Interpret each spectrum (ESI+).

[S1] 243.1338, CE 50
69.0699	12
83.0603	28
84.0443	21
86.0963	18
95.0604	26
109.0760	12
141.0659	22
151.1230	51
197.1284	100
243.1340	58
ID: Ion formula C11H19N2O4+; adduct and structure open. Likely class: Carboxylic acids and derivatives. Possibly formed in the source. Confidence 1.00. RT 492 s.
Peaks:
  69.0699 C5H9+
  83.0603 C4H7N2+
  84.0443 C4H6NO+
  86.0963 C5H12N+
  95.0604 C5H7N2+
  109.0760 C6H9N2+
  141.0659 C6H9N2O2+
  151.1230 C9H15N2+ loss of C2H4O4
  197.1284 C10H17N2O2+ loss of CH2O2
  243.1340 precursor

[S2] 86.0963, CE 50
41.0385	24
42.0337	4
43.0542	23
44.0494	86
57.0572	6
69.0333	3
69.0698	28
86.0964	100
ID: Ion formula C5H12N+; adduct and structure open. Possibly formed in the source. Confidence 1.00. RT 492 s.
Peaks:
  41.0385 C3H5+ loss of C2H7N
  42.0337 C2H4N+ loss of C3H8
  43.0542 C3H7+ loss of C2H5N
  44.0494 C2H6N+ loss of C3H6
  69.0698 C5H9+ loss of NH3
  86.0964 precursor

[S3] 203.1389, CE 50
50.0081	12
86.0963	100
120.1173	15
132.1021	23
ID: C9H19N2O3+; most likely C9H18N2O3 as [M+H]+. No structure assigned. Likely class: Carboxylic acids and derivatives. Confidence 0.90. RT 493 s.
Possible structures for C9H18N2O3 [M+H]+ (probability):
  0.30 Ala-Ile, CCC(C)C(NC(=O)C(C)N)C(=O)O
  0.11 Ala-Leu, CC(C)CC(NC(=O)C(C)N)C(=O)O
  0.59 other
Peaks:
  86.0963 C5H12N+
  132.1021 C6H14NO2+ loss of C3H5NO

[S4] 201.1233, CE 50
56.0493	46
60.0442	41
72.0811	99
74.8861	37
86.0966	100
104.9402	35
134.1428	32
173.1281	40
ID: Ion formula C9H17N2O3+; adduct and structure open. Confidence 1.00. RT 493 s.
Possible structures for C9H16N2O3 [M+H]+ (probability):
  0.08 CC(C)CC1N=C(O)C(CO)N=C1O
  0.03 Cyclo-(Ile-Ser), CCC(C)C1NC(=O)C(CO)NC1=O
  0.89 other
Peaks:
  56.0493 C3H6N+
  60.0442 C2H6NO+
  72.0811 C4H10N+
  86.0966 C5H12N+
  173.1281 C8H17N2O2+ loss of CO

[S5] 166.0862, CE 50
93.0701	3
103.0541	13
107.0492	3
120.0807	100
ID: Neutral formula C9H11NO2 ([M+H]+); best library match Phenylalanine, SMILES NC(Cc1ccccc1)C(=O)O. Compound class: Carboxylic acids and derivatives. RT 493 s.
Peaks:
  93.0701 C7H9+ loss of C2H3NO2
  103.0541 C8H7+ loss of CH5NO2
  107.0492 C7H7O+ loss of C2H5NO
  120.0807 C8H10N+ loss of CH2O2

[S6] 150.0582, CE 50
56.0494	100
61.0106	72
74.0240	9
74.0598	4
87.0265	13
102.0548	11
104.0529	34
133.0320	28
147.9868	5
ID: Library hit: Methionine; C5H11NO2S; [M+H]+; OC(=O)C(N)CCSC. RT 493 s.
Peaks:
  56.0494 C3H6N+ loss of C2H6O2S
  61.0106 C2H5S+ loss of C3H7NO2
  74.0240 C2H4NO2+ loss of C3H8S
  74.0598 C3H8NO+ loss of C2H4OS
  87.0265 C4H7S+ loss of CH5NO2
  102.0548 C4H8NO2+ loss of CH4S
  104.0529 C4H10NS+ loss of CH2O2
  133.0320 C5H9O2S+ loss of NH3

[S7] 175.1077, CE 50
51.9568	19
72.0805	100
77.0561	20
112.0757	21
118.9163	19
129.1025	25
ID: C7H15N2O3+; most likely C7H14N2O3 as [M+H]+. No structure assigned. Likely class: Carboxylic acids and derivatives. Confidence 0.92. RT 494 s.
Peaks:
  72.0805 C4H10N+
  112.0757 C6H10NO+ loss of CH5NO2
  129.1025 C6H13N2O+ loss of CH2O2

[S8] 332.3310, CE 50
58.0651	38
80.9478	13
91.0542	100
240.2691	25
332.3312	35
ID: Ion formula C23H42N+; adduct and structure open. Likely class: Benzene and substituted derivatives. Confidence 1.00. RT 494 s.
Peaks:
  58.0651 C3H8N+
  91.0542 C7H7+
  240.2691 C16H34N+ loss of C7H8
  332.3312 precursor

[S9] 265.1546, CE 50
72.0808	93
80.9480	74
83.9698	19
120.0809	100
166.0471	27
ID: C14H21N2O3+; most likely C14H20N2O3 as [M+H]+. No structure assigned. Likely class: Carboxylic acids and derivatives. Confidence 0.99. RT 494 s.
Peaks:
  72.0808 C4H10N+
  120.0809 C8H10N+

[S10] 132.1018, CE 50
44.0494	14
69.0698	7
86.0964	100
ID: Tentative: Leucine (C6H13NO2, [M+H]+), CC(C)CC(N)C(=O)O, or a close isomer. Alternative with the same formula: Norleucine (CCCCC(N)C(=O)O). Belongs to Organic acids and derivatives / Carboxylic acids and derivatives. RT 495 s.
Peaks:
  44.0494 C2H6N+ loss of C4H8O2
  69.0698 C5H9+ loss of CH5NO2
  86.0964 C5H12N+ loss of CH2O2

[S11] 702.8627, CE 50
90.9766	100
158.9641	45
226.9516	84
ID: Unknown. RT 496 s.

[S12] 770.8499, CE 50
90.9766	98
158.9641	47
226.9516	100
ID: Unassigned. RT 496 s.

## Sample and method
Acquired on: Thermo Orbitrap Exploris 240
Run type: pooled QC
Sample metadata: material: Bacterial cells
Dataset: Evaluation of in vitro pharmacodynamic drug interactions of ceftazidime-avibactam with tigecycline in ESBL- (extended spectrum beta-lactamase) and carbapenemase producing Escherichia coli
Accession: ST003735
